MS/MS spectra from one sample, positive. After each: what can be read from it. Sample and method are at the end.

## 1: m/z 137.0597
68.997	9	C3HO2+ (C5H8 lost)
79.054	16	C6H7+ (C2H2O2 lost)
81.070	30	C6H9+ (C2O2 lost)
90.948	7
92.057	12
94.065	5
95.049	5	C6H7O+ (C2H2O lost)
95.060	7
95.085	8
109.065	36	C7H9O+ (CO lost)
110.035	5
119.049	8	C8H7O+ (H2O lost)
122.036	8	C7H6O2+•
137.059	100	precursor
Assignment: Ion formula C8H9O2+; adduct and structure open. (p = 0.99). Eluted at 2.0 min.

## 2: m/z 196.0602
80.049	3
96.044	7	C5H6NO+
111.044	2
119.049	6	C8H7O+ (CH3NO3 lost)
121.028	100	C7H5O2+ (C2H5NO2 lost)
136.076	21
137.060	11	C8H9O2+ (CHNO2 lost)
150.055	2
168.102	3
178.050	2
179.070	4
196.060	4	precursor
Assignment: Likely formula C9H9NO4 ([M+H]+, ion C9H10NO4+). (p = 0.99). Eluted at 2.0 min.
Possible structures for C9H9NO4 [M+H]+ (probability): m-Hydroxyhippuric acid, O=C(O)CNC(=O)c1cccc(O)c1 30% | Salicyluric acid, O=C(O)CNC(=O)c1ccccc1O 6% | 4-Hydroxyhippuric acid, O=C(O)CNC(=O)c1ccc(O)cc1 4% | not listed 60%

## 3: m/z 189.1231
69.070	7	C5H9+
70.065	7
71.049	10
71.068	3
72.052	4
72.081	5
75.055	11	C2H7N2O+
84.081	12
86.096	100	C5H12N+
87.044	8
126.091	6
132.102	26	C6H14NO2+ (C2H3NO lost)
143.118	42	C7H15N2O+ (CH2O2 lost)
189.123	3	precursor
Assignment: Formula C8H16N2O3, ion [M+H]+. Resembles Gly-Ile (CCC(C)C(NC(=O)CN)C(=O)O) but not peak for peak; possibly an isomer. The spectrum does not separate it from Gly-Leu (CC(C)CC(N=C(O)CN)C(=O)O). Eluted at 1.7 min.

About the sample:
Species: Mus musculus
Acquired on: Q Exactive
Preparation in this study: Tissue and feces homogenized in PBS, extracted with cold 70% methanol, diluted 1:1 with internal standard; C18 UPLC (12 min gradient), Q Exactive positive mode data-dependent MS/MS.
Genotype: wild type
Material: feces
Extract: 70% methanol
Data set: BAAT knockout mouse metabolome
Tags: Mouse, bile acid, BAAT
